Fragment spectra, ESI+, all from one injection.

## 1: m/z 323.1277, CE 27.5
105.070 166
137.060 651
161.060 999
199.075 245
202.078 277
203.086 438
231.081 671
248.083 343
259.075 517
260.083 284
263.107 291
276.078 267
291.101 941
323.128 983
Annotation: Composition C20H19O4+; not identified further. (p = 1.00).
Assigned peaks: 105.070 = C8H9+; 137.060 = C8H9O2+; 161.060 = C10H9O2+; 199.075 = C13H11O2+; 202.078 = C16H10+•; 203.086 = C16H11+; 231.081 = C17H11O+; 248.083 = C17H12O2+•; 259.075 = C18H11O2+; 260.083 = C18H12O2+•; 263.107 = C18H15O2+; 276.078 = C18H12O3+•; 291.101 = C19H15O3+; 323.128 = C20H19O4+ precursor

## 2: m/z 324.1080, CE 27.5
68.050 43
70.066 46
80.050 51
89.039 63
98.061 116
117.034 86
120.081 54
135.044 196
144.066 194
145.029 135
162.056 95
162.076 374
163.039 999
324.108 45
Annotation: Ion C15H18NO7+, likely [M+H]+ of C15H17NO7; structure open. (p = 0.91).
Assigned peaks: 68.050 = C4H6N+; 70.066 = C4H8N+; 80.050 = C5H6N+; 89.039 = C7H5+; 98.061 = C5H8NO+; 117.034 = C8H5O+; 120.081 = C8H10N+; 135.044 = C8H7O2+; 144.066 = C6H10NO3+; 145.029 = C9H5O2+; 162.056 = C9H8NO2+; 162.076 = C6H12NO4+; 163.039 = C9H7O3+; 324.108 = C15H18NO7+ precursor

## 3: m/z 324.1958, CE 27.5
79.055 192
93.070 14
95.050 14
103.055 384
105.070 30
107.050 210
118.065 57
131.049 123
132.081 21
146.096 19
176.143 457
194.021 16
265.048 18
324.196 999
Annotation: Composition C21H26NO2+; not identified further. (p = 0.99).
Assigned peaks: 79.055 = C6H7+; 103.055 = C8H7+; 105.070 = C8H9+; 107.050 = C7H7O+; 118.065 = C8H8N+; 131.049 = C9H7O+; 132.081 = C9H10N+; 146.096 = C10H12N+; 176.143 = C12H18N+; 324.196 = C21H26NO2+ precursor

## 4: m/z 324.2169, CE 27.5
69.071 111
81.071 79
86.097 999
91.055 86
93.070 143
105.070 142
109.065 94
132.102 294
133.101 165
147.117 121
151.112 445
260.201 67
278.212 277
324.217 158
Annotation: Level 2: JA-L-Ile | C18H29NO4 | [M+H]+ | N(C(=O)CC1CCC(=O)C1CC=CCC)C(C(=O)O)C(C)CC Regioisomers cannot be ruled out by MS2. Belongs to Organic acids and derivatives / Carboxylic acids and derivatives.
Assigned peaks: 69.071 = C5H9+; 81.071 = C6H9+; 86.097 = C5H12N+; 91.055 = C7H7+; 93.070 = C7H9+; 105.070 = C8H9+; 109.065 = C7H9O+; 132.102 = C6H14NO2+; 133.101 = C10H13+; 147.117 = C11H15+; 151.112 = C10H15O+; 260.201 = C17H26NO+; 278.212 = C17H28NO2+; 324.217 = C18H30NO4+ precursor

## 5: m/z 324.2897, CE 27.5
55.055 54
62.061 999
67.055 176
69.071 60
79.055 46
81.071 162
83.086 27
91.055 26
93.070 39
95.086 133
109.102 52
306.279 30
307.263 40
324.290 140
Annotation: Lipid NAE 18:2 (C20H37NO2, [M+H]+); chains and positions are not fixed. (p = 0.99).
Assigned peaks: 55.055 = C4H7+; 62.061 = C2H8NO+; 67.055 = C5H7+; 69.071 = C5H9+; 79.055 = C6H7+; 81.071 = C6H9+; 95.086 = C7H11+; 109.102 = C8H13+; 307.263 = C20H35O2+; 324.290 = C20H38NO2+ precursor

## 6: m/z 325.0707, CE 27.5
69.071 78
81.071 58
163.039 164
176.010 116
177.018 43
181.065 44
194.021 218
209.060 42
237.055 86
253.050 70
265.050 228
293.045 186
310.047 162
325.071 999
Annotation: Composition C18H13O6+; not identified further. (p = 1.00).
Assigned peaks: 163.039 = C9H7O3+; 177.018 = C9H5O4+; 181.065 = C13H9O+; 194.021 = C9H6O5+•; 209.060 = C14H9O2+; 237.055 = C15H9O3+; 253.050 = C15H9O4+; 265.050 = C16H9O4+; 293.045 = C17H9O5+; 310.047 = C17H10O6+•; 325.071 = C18H13O6+ precursor

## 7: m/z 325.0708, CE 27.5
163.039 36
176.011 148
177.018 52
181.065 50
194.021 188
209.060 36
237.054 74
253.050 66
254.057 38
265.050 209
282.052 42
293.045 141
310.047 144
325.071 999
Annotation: Ion C18H13O6+, likely [M+H]+ of C18H12O6; structure open. (p = 0.98).
Assigned peaks: 163.039 = C9H7O3+; 177.018 = C9H5O4+; 181.065 = C13H9O+; 194.021 = C9H6O5+•; 209.060 = C14H9O2+; 237.054 = C15H9O3+; 253.050 = C15H9O4+; 254.057 = C15H10O4+•; 265.050 = C16H9O4+; 282.052 = C16H10O5+•; 293.045 = C17H9O5+; 310.047 = C17H10O6+•; 325.071 = C18H13O6+ precursor

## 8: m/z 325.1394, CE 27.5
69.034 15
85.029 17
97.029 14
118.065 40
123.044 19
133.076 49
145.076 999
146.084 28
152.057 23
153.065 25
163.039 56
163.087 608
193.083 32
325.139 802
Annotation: Ion C15H21N2O6+, likely [M+H]+ of C15H20N2O6; structure open. Class: Organooxygen compounds. (p = 0.99).
Ranked candidates for C15H20N2O6 [M+H]+: Cc1ccc2nc(COC3OC(CO)C(O)C(O)C3O)[nH]c2c1 (in silico) 14%; other 86%
Assigned peaks: 118.065 = C8H8N+; 133.076 = C8H9N2+; 145.076 = C9H9N2+; 163.039 = C9H7O3+; 163.087 = C9H11N2O+; 325.139 = C15H21N2O6+ precursor

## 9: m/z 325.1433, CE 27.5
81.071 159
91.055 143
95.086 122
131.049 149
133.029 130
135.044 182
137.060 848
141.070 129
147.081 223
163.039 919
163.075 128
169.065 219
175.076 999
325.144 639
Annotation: Composition C20H21O4+; not identified further. (p = 0.99).
Ranked candidates for C20H22O5 [M+H-H2O]+: COc1cc(C=CCOCC=Cc2ccc(O)c(OC)c2)ccc1O 10%; COc1cc(C2CCc3cc(C=CCO)cc(OC)c3O2)ccc1O 5%; other 85%
Assigned peaks: 81.071 = C6H9+; 91.055 = C7H7+; 95.086 = C7H11+; 131.049 = C9H7O+; 133.029 = C8H5O2+; 135.044 = C8H7O2+; 137.060 = C8H9O2+; 141.070 = C11H9+; 147.081 = C10H11O+; 163.039 = C9H7O3+; 163.075 = C10H11O2+; 169.065 = C12H9O+; 175.076 = C11H11O2+; 325.144 = C20H21O4+ precursor

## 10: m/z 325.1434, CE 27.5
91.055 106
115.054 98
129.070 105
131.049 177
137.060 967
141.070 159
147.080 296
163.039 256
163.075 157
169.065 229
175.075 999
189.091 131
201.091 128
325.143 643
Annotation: Composition C20H21O4+; not identified further. (p = 0.99).
Assigned peaks: 91.055 = C7H7+; 115.054 = C9H7+; 129.070 = C10H9+; 131.049 = C9H7O+; 137.060 = C8H9O2+; 141.070 = C11H9+; 147.080 = C10H11O+; 163.039 = C9H7O3+; 163.075 = C10H11O2+; 169.065 = C12H9O+; 175.075 = C11H11O2+; 189.091 = C12H13O2+; 201.091 = C13H13O2+; 325.143 = C20H21O4+ precursor

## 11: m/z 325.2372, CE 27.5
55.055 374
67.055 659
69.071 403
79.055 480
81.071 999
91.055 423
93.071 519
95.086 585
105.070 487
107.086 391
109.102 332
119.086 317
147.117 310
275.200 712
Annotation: Composition C19H33O4+; not identified further. (p = 1.00).
Assigned peaks: 55.055 = C4H7+; 67.055 = C5H7+; 69.071 = C5H9+; 79.055 = C6H7+; 81.071 = C6H9+; 91.055 = C7H7+; 93.071 = C7H9+; 95.086 = C7H11+; 105.070 = C8H9+; 107.086 = C8H11+; 109.102 = C8H13+; 119.086 = C9H11+; 147.117 = C11H15+; 275.200 = C18H27O2+

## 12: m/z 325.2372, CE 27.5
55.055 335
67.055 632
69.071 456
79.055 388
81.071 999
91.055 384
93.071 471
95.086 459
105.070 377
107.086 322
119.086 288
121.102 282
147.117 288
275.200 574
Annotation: Composition C19H33O4+; not identified further. (p = 1.00).
Assigned peaks: 55.055 = C4H7+; 67.055 = C5H7+; 69.071 = C5H9+; 79.055 = C6H7+; 81.071 = C6H9+; 91.055 = C7H7+; 93.071 = C7H9+; 95.086 = C7H11+; 105.070 = C8H9+; 107.086 = C8H11+; 119.086 = C9H11+; 121.102 = C9H13+; 147.117 = C11H15+; 275.200 = C18H27O2+

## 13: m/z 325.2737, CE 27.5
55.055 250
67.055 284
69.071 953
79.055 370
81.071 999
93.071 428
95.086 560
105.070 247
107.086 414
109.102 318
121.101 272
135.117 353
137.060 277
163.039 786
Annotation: Composition C20H37O3+; not identified further. (p = 0.99).
Assigned peaks: 55.055 = C4H7+; 67.055 = C5H7+; 69.071 = C5H9+; 79.055 = C6H7+; 81.071 = C6H9+; 93.071 = C7H9+; 95.086 = C7H11+; 105.070 = C8H9+; 107.086 = C8H11+; 109.102 = C8H13+; 121.101 = C9H13+; 135.117 = C10H15+; 137.060 = C8H9O2+

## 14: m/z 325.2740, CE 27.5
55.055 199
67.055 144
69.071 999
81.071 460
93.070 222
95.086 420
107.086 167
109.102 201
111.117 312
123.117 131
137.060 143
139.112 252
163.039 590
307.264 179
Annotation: Composition C20H37O3+; not identified further. (p = 0.99).
Assigned peaks: 55.055 = C4H7+; 67.055 = C5H7+; 69.071 = C5H9+; 81.071 = C6H9+; 93.070 = C7H9+; 95.086 = C7H11+; 107.086 = C8H11+; 109.102 = C8H13+; 111.117 = C8H15+; 123.117 = C9H15+; 137.060 = C8H9O2+; 139.112 = C9H15O+; 307.264 = C20H35O2+

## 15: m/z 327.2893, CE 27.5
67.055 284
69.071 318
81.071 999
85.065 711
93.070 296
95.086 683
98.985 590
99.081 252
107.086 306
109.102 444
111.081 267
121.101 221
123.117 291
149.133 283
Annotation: Composition C20H39O3+; not identified further. (p = 0.99).
Assigned peaks: 67.055 = C5H7+; 69.071 = C5H9+; 81.071 = C6H9+; 85.065 = C5H9O+; 93.070 = C7H9+; 95.086 = C7H11+; 99.081 = C6H11O+; 107.086 = C8H11+; 109.102 = C8H13+; 111.081 = C7H11O+; 121.101 = C9H13+; 123.117 = C9H15+; 149.133 = C11H17+

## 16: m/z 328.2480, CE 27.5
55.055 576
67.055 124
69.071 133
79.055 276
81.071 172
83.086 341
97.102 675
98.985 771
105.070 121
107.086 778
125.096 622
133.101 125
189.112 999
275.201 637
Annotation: Composition C18H34NO4+; not identified further. (p = 0.93).
Assigned peaks: 55.055 = C4H7+; 67.055 = C5H7+; 69.071 = C5H9+; 79.055 = C6H7+; 81.071 = C6H9+; 83.086 = C6H11+; 97.102 = C7H13+; 105.070 = C8H9+; 107.086 = C8H11+; 125.096 = C8H13O+; 133.101 = C10H13+; 189.112 = C9H17O4+; 275.201 = C18H27O2+

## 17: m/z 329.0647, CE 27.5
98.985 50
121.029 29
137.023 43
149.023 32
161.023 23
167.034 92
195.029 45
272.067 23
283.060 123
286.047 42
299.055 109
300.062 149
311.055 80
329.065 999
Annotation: Ion C17H13O7+, likely [M+H]+ of C17H12O7; structure open. (p = 0.96).
Assigned peaks: 121.029 = C7H5O2+; 137.023 = C7H5O3+; 149.023 = C8H5O3+; 161.023 = C9H5O3+; 167.034 = C8H7O4+; 195.029 = C9H7O5+; 272.067 = C15H12O5+•; 283.060 = C16H11O5+; 286.047 = C15H10O6+•; 299.055 = C16H11O6+; 300.062 = C16H12O6+•; 311.055 = C17H11O6+; 329.065 = C17H13O7+ precursor

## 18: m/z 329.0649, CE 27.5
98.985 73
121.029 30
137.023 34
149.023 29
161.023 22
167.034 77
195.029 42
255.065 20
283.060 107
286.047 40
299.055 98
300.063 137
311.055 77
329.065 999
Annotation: Ion C17H13O7+, likely [M+H]+ of C17H12O7; structure open. (p = 0.95).
Assigned peaks: 121.029 = C7H5O2+; 137.023 = C7H5O3+; 149.023 = C8H5O3+; 161.023 = C9H5O3+; 167.034 = C8H7O4+; 195.029 = C9H7O5+; 255.065 = C15H11O4+; 283.060 = C16H11O5+; 286.047 = C15H10O6+•; 299.055 = C16H11O6+; 300.063 = C16H12O6+•; 311.055 = C17H11O6+; 329.065 = C17H13O7+ precursor

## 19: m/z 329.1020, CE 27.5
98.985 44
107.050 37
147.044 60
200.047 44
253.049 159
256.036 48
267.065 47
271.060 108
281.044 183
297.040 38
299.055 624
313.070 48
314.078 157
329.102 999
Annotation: Ion C18H17O6+, likely [M+H]+ of C18H16O6; structure open. (p = 0.89).
Ranked candidates for C18H16O6 [M+H]+: 7-Hydroxy-2',4',5'-trimethoxyisoflavone, COc1cc(OC)c(-c2coc3cc(O)ccc3c2=O)cc1OC 34%; other 66%
Assigned peaks: 107.050 = C7H7O+; 147.044 = C9H7O2+; 253.049 = C15H9O4+; 267.065 = C16H11O4+; 271.060 = C15H11O5+; 281.044 = C16H9O5+; 299.055 = C16H11O6+; 313.070 = C17H13O6+; 314.078 = C17H14O6+•; 329.102 = C18H17O6+ precursor

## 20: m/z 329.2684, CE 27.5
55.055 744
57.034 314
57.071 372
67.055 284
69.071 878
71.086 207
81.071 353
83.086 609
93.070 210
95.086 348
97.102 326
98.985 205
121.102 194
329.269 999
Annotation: Lipid MG 16:1 (C19H36O4, [M+H]+); chains and positions are not fixed. (p = 0.96).
Assigned peaks: 55.055 = C4H7+; 57.034 = C3H5O+; 57.071 = C4H9+; 67.055 = C5H7+; 69.071 = C5H9+; 71.086 = C5H11+; 81.071 = C6H9+; 83.086 = C6H11+; 93.070 = C7H9+; 95.086 = C7H11+; 97.102 = C7H13+; 121.102 = C9H13+; 329.269 = C19H37O4+ precursor

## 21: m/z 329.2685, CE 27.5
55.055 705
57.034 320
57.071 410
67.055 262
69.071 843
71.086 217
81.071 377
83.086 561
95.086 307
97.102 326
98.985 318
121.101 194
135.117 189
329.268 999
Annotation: Lipid MG 16:1 (C19H36O4, [M+H]+); chains and positions are not fixed. (p = 0.96).
Assigned peaks: 55.055 = C4H7+; 57.034 = C3H5O+; 57.071 = C4H9+; 67.055 = C5H7+; 69.071 = C5H9+; 71.086 = C5H11+; 81.071 = C6H9+; 83.086 = C6H11+; 95.086 = C7H11+; 97.102 = C7H13+; 121.101 = C9H13+; 135.117 = C10H15+; 329.268 = C19H37O4+ precursor

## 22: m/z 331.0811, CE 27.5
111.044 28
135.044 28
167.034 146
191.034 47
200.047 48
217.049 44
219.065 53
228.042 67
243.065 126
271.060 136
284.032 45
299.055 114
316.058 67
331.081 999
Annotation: Composition C17H15O7+; not identified further. (p = 1.00).
Assigned peaks: 111.044 = C6H7O2+; 135.044 = C8H7O2+; 167.034 = C8H7O4+; 191.034 = C10H7O4+; 200.047 = C12H8O3+•; 217.049 = C12H9O4+; 219.065 = C12H11O4+; 228.042 = C13H8O4+•; 243.065 = C14H11O4+; 271.060 = C15H11O5+; 284.032 = C15H8O6+•; 299.055 = C16H11O6+; 316.058 = C16H12O7+•; 331.081 = C17H15O7+ precursor

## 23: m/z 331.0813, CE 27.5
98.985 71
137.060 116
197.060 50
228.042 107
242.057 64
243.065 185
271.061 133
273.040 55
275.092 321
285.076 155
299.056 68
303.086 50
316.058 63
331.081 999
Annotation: Composition C17H15O7+; not identified further. (p = 1.00).
Assigned peaks: 137.060 = C8H9O2+; 197.060 = C13H9O2+; 228.042 = C13H8O4+•; 242.057 = C14H10O4+•; 243.065 = C14H11O4+; 271.061 = C15H11O5+; 273.040 = C14H9O6+; 275.092 = C15H15O5+; 285.076 = C16H13O5+; 299.056 = C16H11O6+; 303.086 = C16H15O6+; 316.058 = C16H12O7+•; 331.081 = C17H15O7+ precursor

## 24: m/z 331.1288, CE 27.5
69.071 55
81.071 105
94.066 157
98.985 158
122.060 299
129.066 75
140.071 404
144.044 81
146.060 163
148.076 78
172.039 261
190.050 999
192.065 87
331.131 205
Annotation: Ion formula probably C17H19N2O5+. (p = 0.51).
Assigned peaks: 69.071 = C5H9+; 81.071 = C6H9+; 94.066 = C6H8N+; 122.060 = C7H8NO+; 129.066 = C5H9N2O2+; 140.071 = C7H10NO2+; 144.044 = C9H6NO+; 146.060 = C9H8NO+; 148.076 = C9H10NO+; 172.039 = C10H6NO2+; 190.050 = C10H8NO3+; 192.065 = C10H10NO3+; 331.131 = C17H19N2O5+ precursor

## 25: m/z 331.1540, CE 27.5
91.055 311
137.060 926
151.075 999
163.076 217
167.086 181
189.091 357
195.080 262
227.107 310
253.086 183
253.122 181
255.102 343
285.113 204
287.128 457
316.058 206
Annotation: Composition C19H23O5+; not identified further. (p = 1.00).
Assigned peaks: 91.055 = C7H7+; 137.060 = C8H9O2+; 151.075 = C9H11O2+; 163.076 = C10H11O2+; 167.086 = C13H11+; 189.091 = C12H13O2+; 195.080 = C14H11O+; 227.107 = C15H15O2+; 253.086 = C16H13O3+; 253.122 = C17H17O2+; 255.102 = C16H15O3+; 285.113 = C17H17O4+; 287.128 = C17H19O4+

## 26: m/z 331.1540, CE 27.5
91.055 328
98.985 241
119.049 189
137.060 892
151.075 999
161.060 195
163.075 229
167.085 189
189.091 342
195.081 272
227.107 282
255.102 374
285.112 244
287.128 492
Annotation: Composition C19H23O5+; not identified further. (p = 1.00).
Assigned peaks: 91.055 = C7H7+; 119.049 = C8H7O+; 137.060 = C8H9O2+; 151.075 = C9H11O2+; 161.060 = C10H9O2+; 163.075 = C10H11O2+; 167.085 = C13H11+; 189.091 = C12H13O2+; 195.081 = C14H11O+; 227.107 = C15H15O2+; 255.102 = C16H15O3+; 285.112 = C17H17O4+; 287.128 = C17H19O4+

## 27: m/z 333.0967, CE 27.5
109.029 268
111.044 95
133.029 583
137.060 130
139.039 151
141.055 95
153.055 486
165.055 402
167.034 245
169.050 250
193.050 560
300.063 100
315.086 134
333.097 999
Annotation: Ion C17H17O7+, likely [M+H]+ of C17H16O7; structure open. (p = 0.99).
Ranked candidates for C17H16O7 [M+H]+: COc1c(C2COc3c(cc(O)c(C)c3O)C2=O)ccc(O)c1O 8%; COc1cc(C2COc3cc(O)c(C)c(O)c3C2=O)c(O)cc1O 4%; other 88%
Assigned peaks: 109.029 = C6H5O2+; 111.044 = C6H7O2+; 133.029 = C8H5O2+; 137.060 = C8H9O2+; 139.039 = C7H7O3+; 141.055 = C7H9O3+; 153.055 = C8H9O3+; 165.055 = C9H9O3+; 167.034 = C8H7O4+; 169.050 = C8H9O4+; 193.050 = C10H9O4+; 300.063 = C16H12O6+•; 315.086 = C17H15O6+; 333.097 = C17H17O7+ precursor

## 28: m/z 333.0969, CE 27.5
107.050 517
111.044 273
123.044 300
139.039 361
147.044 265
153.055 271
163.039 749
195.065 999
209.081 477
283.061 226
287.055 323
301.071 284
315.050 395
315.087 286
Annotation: Ion C17H17O7+, likely [M+H]+ of C17H16O7; structure open. (p = 0.92).
Assigned peaks: 107.050 = C7H7O+; 111.044 = C6H7O2+; 123.044 = C7H7O2+; 139.039 = C7H7O3+; 147.044 = C9H7O2+; 153.055 = C8H9O3+; 163.039 = C9H7O3+; 195.065 = C10H11O4+; 209.081 = C11H13O4+; 283.061 = C16H11O5+; 287.055 = C15H11O6+; 301.071 = C16H13O6+; 315.087 = C17H15O6+

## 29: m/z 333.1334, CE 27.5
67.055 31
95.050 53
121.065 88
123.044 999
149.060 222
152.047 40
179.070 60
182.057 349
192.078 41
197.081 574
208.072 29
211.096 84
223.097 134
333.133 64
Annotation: Ion C18H21O6+, likely [M+H]+ of C18H20O6; structure open. Class: Isoflavonoids. (p = 0.95).
Ranked candidates for C18H20O6 [M+H]+: 5'-Hydroxy-3'-methoxysativan, COc1c(O)cc(C2COc3cc(O)ccc3C2)c(OC)c1OC 9%; Lonchocarpan, COc1cc(O)c(OC)c(OC)c1C1COc2cc(O)ccc2C1 8%; COc1cc(C2COc3cc(O)ccc3C2)c(O)c(OC)c1OC 6%; COc1cc(O)c(C2COc3cc(O)ccc3C2)c(OC)c1OC (in silico) 4%; other 73%
Assigned peaks: 95.050 = C6H7O+; 121.065 = C8H9O+; 123.044 = C7H7O2+; 149.060 = C9H9O2+; 179.070 = C10H11O3+; 182.057 = C9H10O4+•; 197.081 = C10H13O4+; 211.096 = C11H15O4+; 223.097 = C12H15O4+; 333.133 = C18H21O6+ precursor

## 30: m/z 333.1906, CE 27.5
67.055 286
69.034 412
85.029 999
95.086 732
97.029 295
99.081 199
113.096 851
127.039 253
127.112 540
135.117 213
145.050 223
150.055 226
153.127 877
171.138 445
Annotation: Composition C16H29O7+; not identified further. (p = 1.00).
Assigned peaks: 67.055 = C5H7+; 69.034 = C4H5O+; 85.029 = C4H5O2+; 95.086 = C7H11+; 97.029 = C5H5O2+; 99.081 = C6H11O+; 113.096 = C7H13O+; 127.039 = C6H7O3+; 127.112 = C8H15O+; 135.117 = C10H15+; 145.050 = C6H9O4+; 153.127 = C10H17O+; 171.138 = C10H19O2+

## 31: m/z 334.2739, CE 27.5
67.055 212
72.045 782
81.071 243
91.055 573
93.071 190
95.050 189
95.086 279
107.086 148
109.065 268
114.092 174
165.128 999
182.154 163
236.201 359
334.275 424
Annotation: Composition C21H36NO2+; not identified further. (p = 0.97).
Assigned peaks: 67.055 = C5H7+; 72.045 = C3H6NO+; 81.071 = C6H9+; 91.055 = C7H7+; 93.071 = C7H9+; 95.050 = C6H7O+; 95.086 = C7H11+; 107.086 = C8H11+; 109.065 = C7H9O+; 114.092 = C6H12NO+; 165.128 = C11H17O+; 182.154 = C11H20NO+; 236.201 = C15H26NO+; 334.275 = C21H36NO2+ precursor

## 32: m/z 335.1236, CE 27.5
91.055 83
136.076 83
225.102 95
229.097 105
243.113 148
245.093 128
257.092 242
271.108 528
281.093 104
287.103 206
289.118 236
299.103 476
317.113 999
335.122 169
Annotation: Ion C16H19N2O6+, likely [M+H]+ of C16H18N2O6; structure open. (p = 0.84).
Assigned peaks: 91.055 = C7H7+; 136.076 = C8H10NO+; 225.102 = C14H13N2O+; 229.097 = C13H13N2O2+; 243.113 = C14H15N2O2+; 245.093 = C13H13N2O3+; 257.092 = C14H13N2O3+; 271.108 = C15H15N2O3+; 281.093 = C16H13N2O3+; 287.103 = C15H15N2O4+; 289.118 = C15H17N2O4+; 299.103 = C16H15N2O4+; 317.113 = C16H17N2O5+; 335.122 = C16H19N2O6+ precursor

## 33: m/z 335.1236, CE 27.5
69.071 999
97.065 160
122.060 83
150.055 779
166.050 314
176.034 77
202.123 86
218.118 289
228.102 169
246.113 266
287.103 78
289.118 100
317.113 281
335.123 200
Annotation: Composition C16H19N2O6+; not identified further. (p = 0.95).
Assigned peaks: 69.071 = C5H9+; 97.065 = C6H9O+; 122.060 = C7H8NO+; 150.055 = C8H8NO2+; 166.050 = C8H8NO3+; 176.034 = C9H6NO3+; 202.123 = C13H16NO+; 218.118 = C13H16NO2+; 228.102 = C14H14NO2+; 246.113 = C14H16NO3+; 287.103 = C15H15N2O4+; 289.118 = C15H17N2O4+; 317.113 = C16H17N2O5+; 335.123 = C16H19N2O6+ precursor

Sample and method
Source given for the study: Wisteria sinensis
Mass spectrometer: Q Exactive
Study: Reference metabolome of Wisteria sinensis, several tissues, redundant spectra removed
